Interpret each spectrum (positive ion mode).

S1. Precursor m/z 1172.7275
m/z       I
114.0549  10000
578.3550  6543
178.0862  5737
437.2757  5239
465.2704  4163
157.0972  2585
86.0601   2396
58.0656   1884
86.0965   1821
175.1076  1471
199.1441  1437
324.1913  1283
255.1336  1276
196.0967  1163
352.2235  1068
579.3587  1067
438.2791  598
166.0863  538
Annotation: Best ion formula, uncertain: C58H98N11O14+. Likely class: Peptidomimetics. Elutes at 7.3 min.
Peaks:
  58.0656 C3H8N+
  86.0601 C4H8NO+
  86.0965 C5H12N+
  114.0549 C5H8NO2+
  157.0972 C7H13N2O2+
  166.0863 C9H12NO2+
  175.1076 C7H15N2O3+
  178.0862 C10H12NO2+
  196.0967 C10H14NO3+
  199.1441 C10H19N2O2+
  255.1336 C12H19N2O4+

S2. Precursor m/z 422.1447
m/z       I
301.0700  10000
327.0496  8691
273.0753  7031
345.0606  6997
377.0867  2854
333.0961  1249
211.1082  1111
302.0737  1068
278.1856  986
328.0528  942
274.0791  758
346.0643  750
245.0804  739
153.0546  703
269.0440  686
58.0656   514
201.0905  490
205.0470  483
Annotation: The ion is C20H24NO9+. Elutes at 7.5 min.
Peaks:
  153.0546 C8H9O3+
  201.0905 C13H13O2+
  245.0804 C14H13O4+
  273.0753 C15H13O5+
  301.0700 C16H13O6+
  327.0496 C17H11O7+
  333.0961 C17H17O7+
  345.0606 C17H13O8+
  377.0867 C18H17O9+

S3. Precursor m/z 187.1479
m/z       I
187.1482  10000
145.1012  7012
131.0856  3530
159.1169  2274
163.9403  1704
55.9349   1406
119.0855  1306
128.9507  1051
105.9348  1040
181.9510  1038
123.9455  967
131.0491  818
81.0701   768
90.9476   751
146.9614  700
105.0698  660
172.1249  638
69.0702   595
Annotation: The ion is C14H19+. Elutes at 7.8 min.
Peaks:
  69.0702 C5H9+
  81.0701 C6H9+
  105.0698 C8H9+
  119.0855 C9H11+
  131.0856 C10H11+
  145.1012 C11H13+
  159.1169 C12H15+
  187.1482 C14H19+ precursor

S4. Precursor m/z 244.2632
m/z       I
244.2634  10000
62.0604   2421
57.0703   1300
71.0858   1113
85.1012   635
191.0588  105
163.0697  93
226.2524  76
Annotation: Likely formula C15H33NO ([M+H]+, ion C15H34NO+). Elutes at 7.8 min.
Ranked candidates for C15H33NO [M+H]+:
  0.16 2-(tridecan-2-ylamino)ethanol, CCCCCCCCCCCC(C)NCCO
  0.84 none of these
Peaks:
  57.0703 C4H9+
  62.0604 C2H8NO+
  71.0858 C5H11+
  85.1012 C6H13+
  244.2634 C15H34NO+ precursor

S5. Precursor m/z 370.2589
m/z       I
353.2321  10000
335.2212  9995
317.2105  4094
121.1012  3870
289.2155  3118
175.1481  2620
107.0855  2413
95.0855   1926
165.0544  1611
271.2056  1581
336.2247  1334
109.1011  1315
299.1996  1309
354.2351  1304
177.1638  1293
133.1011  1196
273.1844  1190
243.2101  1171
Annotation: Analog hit: Oxandrolone | CC12COC(=O)CC1CCC1C2CCC2(C)C1CCC2(C)O | [M+NH4]+ | delta +46.0055 | +CH2O2. Ion C20H36NO5+, neutral C20H32O5. The scaffold is a hypothesis. Elutes at 7.5 min.
Peaks:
  95.0855 C7H11+
  107.0855 C8H11+
  109.1011 C8H13+
  121.1012 C9H13+
  133.1011 C10H13+
  271.2056 C19H27O+
  289.2155 C19H29O2+
  299.1996 C20H27O2+
  317.2105 C20H29O3+
  335.2212 C20H31O4+
  353.2321 C20H33O5+

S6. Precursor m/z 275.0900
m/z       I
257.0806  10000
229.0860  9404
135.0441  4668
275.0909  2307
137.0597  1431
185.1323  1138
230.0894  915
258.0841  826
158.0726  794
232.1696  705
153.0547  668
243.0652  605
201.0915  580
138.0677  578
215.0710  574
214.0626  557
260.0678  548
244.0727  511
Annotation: Likely formula C15H14O5 ([M+H]+, ion C15H15O5+). Elutes at 7.7 min.
Peaks:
  135.0441 C8H7O2+
  137.0597 C8H9O2+
  153.0547 C8H9O3+
  201.0915 C13H13O2+
  215.0710 C13H11O3+
  229.0860 C14H13O3+
  243.0652 C14H11O4+
  257.0806 C15H13O4+
  275.0909 C15H15O5+ precursor

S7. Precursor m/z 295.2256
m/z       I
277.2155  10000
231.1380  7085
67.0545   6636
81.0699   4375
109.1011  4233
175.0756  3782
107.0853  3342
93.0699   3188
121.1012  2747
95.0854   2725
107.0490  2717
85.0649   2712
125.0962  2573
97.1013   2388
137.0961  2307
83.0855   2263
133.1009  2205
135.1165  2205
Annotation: The ion is C18H31O3+. Elutes at 7.5 min.
Peaks:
  67.0545 C5H7+
  81.0699 C6H9+
  83.0855 C6H11+
  85.0649 C5H9O+
  93.0699 C7H9+
  95.0854 C7H11+
  97.1013 C7H13+
  107.0490 C7H7O+
  107.0853 C8H11+
  109.1011 C8H13+
  121.1012 C9H13+
  125.0962 C8H13O+
  133.1009 C10H13+
  135.1165 C10H15+
  137.0961 C9H13O+
  277.2155 C18H29O2+

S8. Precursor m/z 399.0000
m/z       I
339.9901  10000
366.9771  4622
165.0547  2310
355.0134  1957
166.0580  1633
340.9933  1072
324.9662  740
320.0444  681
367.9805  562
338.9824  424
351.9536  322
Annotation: Unknown. Elutes at 7.4 min.

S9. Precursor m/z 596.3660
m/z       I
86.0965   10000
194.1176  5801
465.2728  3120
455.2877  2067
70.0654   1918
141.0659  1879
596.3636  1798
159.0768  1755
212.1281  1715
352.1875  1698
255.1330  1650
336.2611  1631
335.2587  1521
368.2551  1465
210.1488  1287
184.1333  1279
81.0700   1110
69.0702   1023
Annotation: Likely formula C29H49N5O8 ([M+H]+, ion C29H50N5O8+). Likely class: Peptidomimetics. Elutes at 7.4 min.
Ranked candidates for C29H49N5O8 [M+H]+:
  0.07 CCC(C)C1NC(=O)C2CCCN2C(=O)C(CC(C)C)OC(=O)CCNC(=O)C(CO)NC(=O)C(C(C)C)N(C)C1=O (in silico)
  0.05 CCC(C)C1NC(=O)C2CCCN2C(=O)C(C(C)CC)OC(=O)CCNC(=O)C(CO)NC(=O)C(C(C)C)N(C)C1=O (in silico)
  0.88 none of these
Peaks:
  69.0702 C5H9+
  70.0654 C4H8N+
  81.0700 C6H9+
  86.0965 C5H12N+
  141.0659 C6H9N2O2+
  159.0768 C6H11N2O3+
  184.1333 C10H18NO2+
  194.1176 C11H16NO2+
  210.1488 C12H20NO2+
  212.1281 C11H18NO3+
  255.1330 C12H19N2O4+
  335.2587 C21H35O3+
  336.2611 C14H34N5O4+
  352.1875 C17H26N3O5+
  368.2551 C19H34N3O4+
  455.2877 C22H39N4O6+
  596.3636 C29H50N5O8+ precursor

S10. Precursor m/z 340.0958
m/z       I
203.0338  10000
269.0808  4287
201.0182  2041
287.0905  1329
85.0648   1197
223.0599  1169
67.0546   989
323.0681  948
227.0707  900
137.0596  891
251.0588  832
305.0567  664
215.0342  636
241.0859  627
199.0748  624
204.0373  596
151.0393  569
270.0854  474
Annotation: The ion is C16H19ClNO5+. Likely class: Coumarins and derivatives. Elutes at 7.7 min.
Peaks:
  67.0546 C5H7+
  85.0648 C5H9O+
  137.0596 C8H9O2+
  151.0393 C8H7O3+
  199.0748 C13H11O2+
  201.0182 C8H8ClNO3+•
  203.0338 C11H7O4+
  223.0599 C11H11O5+
  227.0707 C14H11O3+
  241.0859 C15H13O3+
  269.0808 C13H16ClNO3+•
  287.0905 C13H18ClNO4+•
  305.0567 C16H14ClO4+
  323.0681 C16H16ClO5+

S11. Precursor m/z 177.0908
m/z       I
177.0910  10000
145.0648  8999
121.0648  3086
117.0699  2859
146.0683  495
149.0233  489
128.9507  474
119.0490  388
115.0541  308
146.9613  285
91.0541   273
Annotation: The ion is C11H13O2+. Elutes at 7.7 min.
Peaks:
  117.0699 C9H9+
  119.0490 C8H7O+
  121.0648 C8H9O+
  145.0648 C10H9O+
  177.0910 C11H13O2+ precursor

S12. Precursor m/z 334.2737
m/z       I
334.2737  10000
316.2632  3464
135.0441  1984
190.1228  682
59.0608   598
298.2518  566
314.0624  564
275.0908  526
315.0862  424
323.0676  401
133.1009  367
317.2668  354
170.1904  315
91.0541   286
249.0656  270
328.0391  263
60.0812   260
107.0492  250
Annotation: The ion is C21H36NO2+. Elutes at 7.3 min.
Peaks:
  60.0812 C3H10N+
  91.0541 C7H7+
  107.0492 C7H7O+
  133.1009 C10H13+
  135.0441 C8H7O2+
  170.1904 C11H24N+
  190.1228 C12H16NO+
  298.2518 C21H32N+
  316.2632 C21H34NO+
  334.2737 C21H36NO2+ precursor

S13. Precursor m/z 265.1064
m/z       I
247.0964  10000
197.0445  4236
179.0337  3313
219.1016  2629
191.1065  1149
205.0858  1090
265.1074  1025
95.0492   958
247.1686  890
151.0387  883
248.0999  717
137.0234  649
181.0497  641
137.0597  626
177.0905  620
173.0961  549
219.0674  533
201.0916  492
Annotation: Likely formula C14H16O5 ([M+H]+, ion C14H17O5+). Elutes at 7.7 min.
Ranked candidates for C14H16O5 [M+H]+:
  0.27 CC=CC=CC(=O)C1=C(O)C(C)=C(O)C(C)(O)C1=O
  0.12 epoxysorbicillinol, CC=CC=CC(=O)C12OC1C(C)(O)C(=O)C(C)=C2O
  0.05 CC1=C(O)C(C(=O)C=CC=CCO)=CC(C)(O)C1=O
  0.56 none of these
Peaks:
  95.0492 C6H7O+
  137.0234 C7H5O3+
  137.0597 C8H9O2+
  151.0387 C8H7O3+
  173.0961 C12H13O+
  177.0905 C11H13O2+
  179.0337 C9H7O4+
  181.0497 C9H9O4+
  191.1065 C12H15O2+
  197.0445 C9H9O5+
  201.0916 C13H13O2+
  205.0858 C12H13O3+
  219.1016 C13H15O3+
  247.0964 C14H15O4+
  265.1074 C14H17O5+ precursor

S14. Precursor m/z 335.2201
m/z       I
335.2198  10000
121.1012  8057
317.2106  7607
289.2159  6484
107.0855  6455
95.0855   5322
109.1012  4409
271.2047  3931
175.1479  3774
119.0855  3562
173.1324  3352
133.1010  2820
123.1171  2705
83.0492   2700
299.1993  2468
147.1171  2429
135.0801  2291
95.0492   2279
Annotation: The ion is C20H31O4+. Elutes at 7.5 min.
Peaks:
  83.0492 C5H7O+
  95.0492 C6H7O+
  95.0855 C7H11+
  107.0855 C8H11+
  109.1012 C8H13+
  119.0855 C9H11+
  121.1012 C9H13+
  123.1171 C9H15+
  133.1010 C10H13+
  135.0801 C9H11O+
  147.1171 C11H15+
  173.1324 C13H17+
  175.1479 C13H19+
  271.2047 C19H27O+
  289.2159 C19H29O2+
  299.1993 C20H27O2+
  317.2106 C20H29O3+
  335.2198 C20H31O4+ precursor

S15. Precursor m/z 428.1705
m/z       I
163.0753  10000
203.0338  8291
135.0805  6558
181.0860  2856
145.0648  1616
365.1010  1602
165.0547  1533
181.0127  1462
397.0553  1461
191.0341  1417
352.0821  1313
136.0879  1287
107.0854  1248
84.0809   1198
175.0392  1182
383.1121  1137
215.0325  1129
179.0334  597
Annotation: Likely formula C23H22O7 ([M+NH4]+, ion C23H26NO7+). Elutes at 7.4 min.
Peaks:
  107.0854 C8H11+
  135.0805 C9H11O+
  136.0879 C9H12O+•
  145.0648 C10H9O+
  163.0753 C10H11O2+
  165.0547 C9H9O3+
  175.0392 C10H7O3+
  179.0334 C9H7O4+
  181.0127 C8H5O5+
  181.0860 C10H13O3+
  191.0341 C10H7O4+
  203.0338 C11H7O4+
  365.1010 C21H17O6+
  383.1121 C21H19O7+

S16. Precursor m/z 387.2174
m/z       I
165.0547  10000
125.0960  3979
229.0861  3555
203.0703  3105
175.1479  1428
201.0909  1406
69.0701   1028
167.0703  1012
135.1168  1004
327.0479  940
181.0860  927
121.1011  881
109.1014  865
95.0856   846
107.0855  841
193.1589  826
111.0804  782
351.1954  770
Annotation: The ion is C23H31O5+. Elutes at 7.5 min.
Peaks:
  69.0701 C5H9+
  95.0856 C7H11+
  107.0855 C8H11+
  109.1014 C8H13+
  111.0804 C7H11O+
  121.1011 C9H13+
  125.0960 C8H13O+
  135.1168 C10H15+
  165.0547 C9H9O3+
  167.0703 C9H11O3+
  175.1479 C13H19+
  181.0860 C10H13O3+
  193.1589 C13H21O+
  201.0909 C13H13O2+
  203.0703 C12H11O3+
  229.0861 C14H13O3+
  351.1954 C23H27O3+

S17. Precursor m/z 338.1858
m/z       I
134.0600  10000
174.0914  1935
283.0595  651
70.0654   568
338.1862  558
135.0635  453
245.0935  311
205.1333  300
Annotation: Likely formula C20H23N3O2 ([M+H]+, ion C20H24N3O2+). Elutes at 7.3 min.
Peaks:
  70.0654 C4H8N+
  134.0600 C8H8NO+
  174.0914 C11H12NO+
  338.1862 C20H24N3O2+ precursor

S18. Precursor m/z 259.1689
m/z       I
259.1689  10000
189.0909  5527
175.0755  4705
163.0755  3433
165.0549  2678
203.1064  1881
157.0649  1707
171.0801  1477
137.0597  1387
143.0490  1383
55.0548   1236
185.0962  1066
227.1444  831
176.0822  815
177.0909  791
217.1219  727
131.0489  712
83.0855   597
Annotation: The ion is C17H23O2+. Elutes at 7.6 min.
Peaks:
  55.0548 C4H7+
  83.0855 C6H11+
  131.0489 C9H7O+
  137.0597 C8H9O2+
  143.0490 C10H7O+
  157.0649 C11H9O+
  163.0755 C10H11O2+
  171.0801 C12H11O+
  175.0755 C11H11O2+
  176.0822 C11H12O2+•
  177.0909 C11H13O2+
  185.0962 C13H13O+
  189.0909 C12H13O2+
  203.1064 C13H15O2+
  217.1219 C14H17O2+
  259.1689 C17H23O2+ precursor

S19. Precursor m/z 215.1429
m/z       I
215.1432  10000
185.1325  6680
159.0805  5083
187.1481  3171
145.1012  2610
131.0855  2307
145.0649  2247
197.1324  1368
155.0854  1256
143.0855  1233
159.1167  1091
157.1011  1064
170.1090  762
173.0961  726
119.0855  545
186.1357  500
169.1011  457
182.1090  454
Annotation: The ion is C15H19O+. Elutes at 7.7 min.
Peaks:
  119.0855 C9H11+
  131.0855 C10H11+
  143.0855 C11H11+
  145.0649 C10H9O+
  145.1012 C11H13+
  155.0854 C12H11+
  157.1011 C12H13+
  159.0805 C11H11O+
  159.1167 C12H15+
  169.1011 C13H13+
  170.1090 C13H14+•
  173.0961 C12H13O+
  185.1325 C14H17+
  187.1481 C14H19+
  197.1324 C15H17+
  215.1432 C15H19O+ precursor

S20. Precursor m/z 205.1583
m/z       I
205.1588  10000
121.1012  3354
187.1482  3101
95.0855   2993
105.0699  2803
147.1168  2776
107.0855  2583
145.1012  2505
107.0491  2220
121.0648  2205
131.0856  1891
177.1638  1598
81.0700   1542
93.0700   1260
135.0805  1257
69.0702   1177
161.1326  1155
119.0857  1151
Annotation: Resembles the [M+H-2H2O]+ spectrum of 5-hydroxyculmorin (CC1(C)C(O)CCC2(C)C3C(O)CC2(C)C(O)C31, m/z 219.1743); the precursor differs by -CH2. That gives C14H21O+. The formula is firmer than the structure. Elutes at 7.8 min.
Peaks:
  69.0702 C5H9+
  81.0700 C6H9+
  93.0700 C7H9+
  95.0855 C7H11+
  105.0699 C8H9+
  107.0491 C7H7O+
  107.0855 C8H11+
  119.0857 C9H11+
  121.0648 C8H9O+
  121.1012 C9H13+
  131.0856 C10H11+
  135.0805 C9H11O+
  145.1012 C11H13+
  147.1168 C11H15+
  161.1326 C12H17+
  177.1638 C13H21+
  187.1482 C14H19+
  205.1588 C14H21O+ precursor

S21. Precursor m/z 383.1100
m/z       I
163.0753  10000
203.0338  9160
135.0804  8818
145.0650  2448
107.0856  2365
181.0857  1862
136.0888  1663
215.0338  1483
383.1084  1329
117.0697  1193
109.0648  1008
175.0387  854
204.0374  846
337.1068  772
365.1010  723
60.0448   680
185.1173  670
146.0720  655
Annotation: Level 2: 9-[[3-methyl-3-[(4-methyl-5-oxo-2H-furan-2-yl)methyl]oxiran-2-yl]methoxy]furo[3,2-g]chromen-7-one | C21H18O7 | [M+H]+ | CC1=CC(CC2(C)OC2COc2c3occc3cc3ccc(=O)oc23)OC1=O. (Phenylpropanoids and polyketides / Coumarins and derivatives). Elutes at 7.4 min.
Peaks:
  107.0856 C8H11+
  109.0648 C7H9O+
  117.0697 C9H9+
  135.0804 C9H11O+
  136.0888 C9H12O+•
  145.0650 C10H9O+
  163.0753 C10H11O2+
  175.0387 C10H7O3+
  181.0857 C10H13O3+ (piece *CC1OC1(C)CC1C=C(C)C(=O)O1)
  203.0338 C11H7O4+ (piece *Oc1c2occc2cc2ccc(=O)oc12)
  215.0338 C12H7O4+ (piece *COc1c2occc2cc2ccc(=O)oc12)
  337.1068 C20H17O5+
  365.1010 C21H17O6+
  383.1084 C21H19O7+ precursor

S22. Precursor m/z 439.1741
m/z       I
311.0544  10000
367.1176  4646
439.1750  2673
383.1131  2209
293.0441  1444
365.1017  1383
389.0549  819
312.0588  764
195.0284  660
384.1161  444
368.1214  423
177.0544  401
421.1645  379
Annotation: The ion is C25H27O7+. Elutes at 7.2 min.
Peaks:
  177.0544 C10H9O3+
  195.0284 C9H7O5+
  293.0441 C17H9O5+
  311.0544 C17H11O6+
  365.1017 C21H17O6+
  367.1176 C21H19O6+
  383.1131 C21H19O7+
  439.1750 C25H27O7+ precursor

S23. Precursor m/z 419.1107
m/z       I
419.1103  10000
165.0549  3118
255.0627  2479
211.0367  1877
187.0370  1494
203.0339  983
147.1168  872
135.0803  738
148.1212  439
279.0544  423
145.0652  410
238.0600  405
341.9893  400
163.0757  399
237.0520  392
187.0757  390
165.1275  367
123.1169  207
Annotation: The ion is C22H20NaO7+. Likely class: Azaphilones. Elutes at 7.6 min.
Peaks:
  135.0803 C9H11O+
  145.0652 C10H9O+
  147.1168 C11H15+
  163.0757 C10H11O2+
  165.0549 C9H9O3+
  187.0370 C9H8NaO3+
  187.0757 C12H11O2+
  203.0339 C11H7O4+
  211.0367 C11H8NaO3+
  237.0520 C13H10NaO3+
  238.0600 C13H11NaO3+•
  255.0627 C13H12NaO4+
  419.1103 C22H20NaO7+ precursor

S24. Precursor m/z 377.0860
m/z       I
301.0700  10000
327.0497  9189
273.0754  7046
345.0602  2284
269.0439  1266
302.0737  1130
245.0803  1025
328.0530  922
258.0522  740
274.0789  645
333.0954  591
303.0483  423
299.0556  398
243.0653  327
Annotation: Likely formula C18H16O9 ([M+H]+, ion C18H17O9+). Elutes at 7.3 min.
Peaks:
  245.0803 C14H13O4+
  269.0439 C15H9O5+
  273.0754 C15H13O5+
  301.0700 C16H13O6+
  303.0483 C15H11O7+
  327.0497 C17H11O7+
  333.0954 C17H17O7+
  345.0602 C17H13O8+

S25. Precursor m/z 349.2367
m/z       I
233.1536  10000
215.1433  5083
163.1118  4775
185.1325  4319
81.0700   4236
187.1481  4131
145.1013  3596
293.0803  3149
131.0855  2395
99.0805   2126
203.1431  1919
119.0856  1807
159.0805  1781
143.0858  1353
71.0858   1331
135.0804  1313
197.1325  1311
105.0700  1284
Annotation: The ion is C21H33O4+. Elutes at 7.7 min.
Ranked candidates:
  0.07 CCCCCC(=O)OC1C=C(CO)C(O)(CO)C2(C)C(O)CCC(C)(C)C12 as [M+H-2H2O]+
  0.04 Nanangenine F, CCCCCC(=O)OC1C=C(C)C(O)(C=O)C2(C)C(O)CCC(C)(C)C12 as [M+H-H2O]+
  0.04 C=C(C(=O)O)C1CC(OC(=O)CC(C)CC)C2(C)CCCC(=C)C2C1 as [M+H]+
  0.85 none of these
Peaks:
  71.0858 C5H11+
  81.0700 C6H9+
  99.0805 C6H11O+
  105.0700 C8H9+
  119.0856 C9H11+
  131.0855 C10H11+
  135.0804 C9H11O+
  143.0858 C11H11+
  145.1013 C11H13+
  159.0805 C11H11O+
  163.1118 C11H15O+
  185.1325 C14H17+
  187.1481 C14H19+
  203.1431 C14H19O+
  215.1433 C15H19O+
  233.1536 C15H21O2+

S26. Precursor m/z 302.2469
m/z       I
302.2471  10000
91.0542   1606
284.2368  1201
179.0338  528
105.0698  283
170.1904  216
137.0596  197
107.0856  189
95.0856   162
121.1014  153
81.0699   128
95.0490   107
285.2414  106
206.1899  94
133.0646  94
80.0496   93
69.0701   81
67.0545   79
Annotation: The ion is C20H32NO+. Elutes at 7.5 min.
Peaks:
  67.0545 C5H7+
  69.0701 C5H9+
  80.0496 C5H6N+
  81.0699 C6H9+
  91.0542 C7H7+
  95.0490 C6H7O+
  95.0856 C7H11+
  105.0698 C8H9+
  107.0856 C8H11+
  121.1014 C9H13+
  133.0646 C9H9O+
  170.1904 C11H24N+
  206.1899 C14H24N+
  284.2368 C20H30N+
  302.2471 C20H32NO+ precursor

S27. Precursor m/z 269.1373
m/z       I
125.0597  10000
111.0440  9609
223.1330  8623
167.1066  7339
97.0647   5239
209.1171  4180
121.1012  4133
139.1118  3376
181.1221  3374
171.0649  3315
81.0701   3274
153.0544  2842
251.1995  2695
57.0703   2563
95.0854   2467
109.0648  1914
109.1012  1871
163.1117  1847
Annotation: The ion is C14H21O5+. Elutes at 7.5 min.
Peaks:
  57.0703 C4H9+
  81.0701 C6H9+
  95.0854 C7H11+
  97.0647 C6H9O+
  109.0648 C7H9O+
  109.1012 C8H13+
  111.0440 C6H7O2+
  121.1012 C9H13+
  125.0597 C7H9O2+
  139.1118 C9H15O+
  153.0544 C8H9O3+
  163.1117 C11H15O+
  167.1066 C10H15O2+
  171.0649 C8H11O4+
  181.1221 C11H17O2+
  209.1171 C12H17O3+
  223.1330 C13H19O3+

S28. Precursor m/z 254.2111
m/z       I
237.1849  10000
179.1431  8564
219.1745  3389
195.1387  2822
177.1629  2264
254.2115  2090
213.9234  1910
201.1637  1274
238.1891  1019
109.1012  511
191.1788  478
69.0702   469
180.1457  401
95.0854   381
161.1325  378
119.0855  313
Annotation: The ion is C15H28NO2+. Elutes at 7.5 min.
Peaks:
  69.0702 C5H9+
  109.1012 C8H13+
  177.1629 C13H21+
  179.1431 C12H19O+
  191.1788 C14H23+
  195.1387 C12H19O2+
  201.1637 C15H21+
  219.1745 C15H23O+
  237.1849 C15H25O2+
  254.2115 C15H28NO2+ precursor

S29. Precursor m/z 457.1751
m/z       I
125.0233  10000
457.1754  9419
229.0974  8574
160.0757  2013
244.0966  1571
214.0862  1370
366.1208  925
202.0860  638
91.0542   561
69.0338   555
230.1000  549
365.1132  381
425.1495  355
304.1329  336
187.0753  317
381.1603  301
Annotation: Likely formula C27H24N2O5 ([M+H]+, ion C27H25N2O5+). Likely class: Kavalactones. Elutes at 7.4 min.
Ranked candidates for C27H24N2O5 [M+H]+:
  0.70 Aspernigrin B, COc1cc(C(Cc2ccccc2)n2cc(C(N)=O)c(=O)cc2Cc2ccccc2)oc(=O)c1
  0.30 none of these
Peaks:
  69.0338 C4H5O+
  91.0542 C7H7+
  125.0233 C6H5O3+
  160.0757 C10H10NO+
  202.0860 C12H12NO2+
  214.0862 C13H12NO2+
  229.0974 C13H13N2O2+
  244.0966 C14H14NO3+
  457.1754 C27H25N2O5+ precursor

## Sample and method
Mass spectrometer: Q-Exactive plus
Run type: standard
Material: NIH standard mixture
Dose: concentration level 1
Method: MS1 resolution 17K, TOP8
Project: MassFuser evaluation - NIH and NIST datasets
